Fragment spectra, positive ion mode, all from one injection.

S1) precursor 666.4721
332.230 ... 0.17 / 331.226 ... 0.59 = C21H31O3+ / 327.195 ... 0.36 = C21H27O3+ / 313.216 ... 0.43 = C21H29O2+ / 271.206 ... 0.20 = C19H27O+ / 255.211 ... 0.25 = C19H27+ / 254.198 ... 0.21 / 253.195 ... 1.00 = C19H25+ / 211.148 ... 0.18 = C16H19+ / 173.132 ... 0.99 = C13H17+ / 171.014 ... 0.83 / 155.019 ... 0.19 / 109.103 ... 0.19 / 107.086 ... 0.18 = C8H11+
ID: C41H64NO6+; most likely C41H60O6 as [M+NH4]+. No structure assigned. Class: Prenol lipids. Estimated probability 0.94. Observed at 6.0 min.

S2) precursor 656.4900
357.202 ... 0.53 / 301.216 ... 1.00 = C20H29O2+ / 275.236 ... 0.54 = C19H31O+ / 257.226 ... 0.56 = C19H29+ / 193.122 ... 0.54 = C12H17O2+ / 173.132 ... 0.80 = C13H17+ / 149.132 ... 0.89 = C11H17+ / 147.117 ... 0.66 = C11H15+ / 133.101 ... 0.63 = C10H13+ / 121.102 ... 0.53 / 109.102 ... 0.94 = C8H13+ / 107.087 ... 0.51 / 95.086 ... 0.69 = C7H11+ / 81.070 ... 0.65 = C6H9+
ID: Ion C40H66NO6+; neutral C40H65NO6, RDBE 9; structure open. Observed at 6.0 min.

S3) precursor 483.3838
483.384 ... 0.67 = precursor / 466.376 ... 0.41 / 465.372 ... 1.00 = C32H49O2+ (loss of H2O) / 191.179 ... 0.27 = C14H23+ / 163.148 ... 0.16 = C12H19+ / 149.134 ... 0.19 / 137.132 ... 0.23 = C10H17+ / 135.119 ... 0.13 / 123.117 ... 0.20 = C9H15+ / 109.101 ... 0.32 = C8H13+ / 107.087 ... 0.12 / 95.086 ... 0.26 = C7H11+ / 89.060 ... 0.14 / 81.070 ... 0.20 = C6H9+
ID: C32H51O3+; most likely C32H50O3 as [M+H]+. No structure assigned. Estimated probability 0.94. Observed at 6.1 min.
Possible structures for C32H50O3 [M+H]+ (probability): C=C(C)C1CCC2(C=CC(=O)O)CCC3(C)C(CCC4C5(C)CCC(O)C(C)(C)C5CCC43C)C12 (10%); CCC(=O)C12CCC3(C)C(CCC4C5(C)CCC(O)C(C)(C)C5CCC43C)C1=C(C(C)C)C(=O)C2 (4%); something else (86%)

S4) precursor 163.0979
163.098 ... 1.00 = precursor / 140.082 ... 0.16 / 136.087 ... 0.33 = C7H10N3+ (loss of HCN) / 124.087 ... 0.19 = C6H10N3+ (loss of C2HN) / 123.080 ... 0.23 = C6H9N3+• / 123.067 ... 0.09 = C5H7N4+ (loss of C3H4) / 122.072 ... 0.85 = C6H8N3+ (loss of C2H3N) / 121.076 ... 0.11 = C7H9N2+ (loss of CH2N2) / 105.034 ... 0.24 / 97.077 ... 0.13 = C5H9N2+ (loss of C3H2N2) / 95.061 ... 0.13 = C5H7N2+ (loss of C3H4N2) / 83.062 ... 0.09 / 82.053 ... 0.19 / 81.045 ... 0.31 = C4H5N2+ (loss of C4H6N2)
ID: Composition C8H11N4+; not identified further. Estimated probability 1.00. Observed at 6.2 min.

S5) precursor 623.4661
303.232 ... 1.00 = C20H31O2+ / 275.237 ... 0.33 = C19H31O+ / 257.226 ... 0.58 = C19H29+ / 193.123 ... 0.34 = C12H17O2+ / 175.148 ... 0.35 = C13H19+ / 161.132 ... 0.30 = C12H17+ / 149.132 ... 0.69 = C11H17+ / 147.117 ... 0.39 = C11H15+ / 135.117 ... 0.55 = C10H15+ / 123.117 ... 0.89 = C9H15+ / 121.103 ... 0.36 / 109.103 ... 0.62 / 95.087 ... 0.47 / 81.071 ... 0.51 = C6H9+
ID: C40H63O5+; most likely C40H62O5 as [M+H]+. No structure assigned. Class: Prenol lipids. Estimated probability 0.90. Observed at 6.3 min.

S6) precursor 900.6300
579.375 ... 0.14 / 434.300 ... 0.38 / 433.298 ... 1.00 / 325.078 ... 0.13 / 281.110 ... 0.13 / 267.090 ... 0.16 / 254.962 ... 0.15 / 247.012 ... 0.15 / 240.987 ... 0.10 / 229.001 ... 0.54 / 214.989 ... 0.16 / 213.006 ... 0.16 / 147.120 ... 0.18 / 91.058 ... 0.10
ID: Unknown. Observed at 6.3 min.

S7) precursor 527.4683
491.445 ... 0.31 = C32H59O3+ (loss of 2 H2O) / 261.039 ... 0.35 / 237.221 ... 1.00 = C16H29O+ / 219.210 ... 0.45 = C16H27+ / 149.135 ... 0.30 / 135.119 ... 0.40 / 123.117 ... 0.32 = C9H15+ / 121.101 ... 0.32 / 109.102 ... 0.42 = C8H13+ / 107.086 ... 0.25 = C8H11+ / 97.102 ... 0.42 = C7H13+ / 95.086 ... 0.58 = C7H11+ / 83.086 ... 0.53 = C6H11+ / 81.071 ... 0.59 = C6H9+
ID: C32H63O5+; most likely C32H62O5 as [M+H]+. No structure assigned. Estimated probability 0.92. Observed at 6.3 min.
Possible structures for C32H62O5 [M+H]+ (probability): 16-(16-hydroxyhexadecanoyloxy)hexadecanoic acid, O=C(O)CCCCCCCCCCCCCCCOC(=O)CCCCCCCCCCCCCCCO (31%); 16-hydroxyhexadecanoyl 16-hydroxyhexadecanoate, O=C(CCCCCCCCCCCCCCCO)OC(=O)CCCCCCCCCCCCCCCO (5%); something else (64%)

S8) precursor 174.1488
174.149 ... 0.68 = precursor / 148.087 ... 0.04 / 135.079 ... 0.46 / 134.071 ... 0.27 / 133.064 ... 0.09 / 132.081 ... 0.04 / 129.147 ... 0.09 / 128.143 ... 1.00 = C8H18N+ (loss of CH2O2) / 95.061 ... 0.07 / 94.053 ... 0.06 / 93.045 ... 0.06 / 92.037 ... 0.06 / 83.086 ... 0.19 = C6H11+ (loss of C3H9NO2) / 82.053 ... 0.12
ID: C9H20NO2+; most likely C9H19NO2 as [M+H]+. No structure assigned. Class: Carboxylic acids and derivatives. Estimated probability 0.99. Observed at 6.6 min.

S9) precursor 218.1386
218.139 ... 1.00 = precursor / 178.110 ... 0.06 / 177.116 ... 0.11 / 176.095 ... 0.07 / 173.139 ... 0.12 / 172.133 ... 0.76 = C9H18NO2+ (loss of CH2O2) / 161.135 ... 0.10 / 159.118 ... 0.04 / 137.084 ... 0.04 / 136.089 ... 0.12 = C9H12O+• / 126.128 ... 0.30 = C8H16N+ (loss of C2H4O4) / 110.073 ... 0.10 / 99.081 ... 0.14 = C6H11O+ / 81.071 ... 0.23 = C6H9+
ID: Composition C10H20NO4+; not identified further. Class: Carboxylic acids and derivatives. Estimated probability 1.00. Observed at 6.6 min.

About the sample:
Study organism: Homo sapiens
Instrument: Q Exactive
Preparation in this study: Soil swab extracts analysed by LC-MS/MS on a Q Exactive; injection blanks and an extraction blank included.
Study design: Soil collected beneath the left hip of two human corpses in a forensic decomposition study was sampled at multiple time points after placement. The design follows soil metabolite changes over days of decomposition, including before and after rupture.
Sample metadata: treatment: corpse decomposition; setting: pine forest; time: 8 days since placement; material: soil beneath corpse left hip; health: post rupture
Title: Soil from Forensics Body Decomposition Project
Accession: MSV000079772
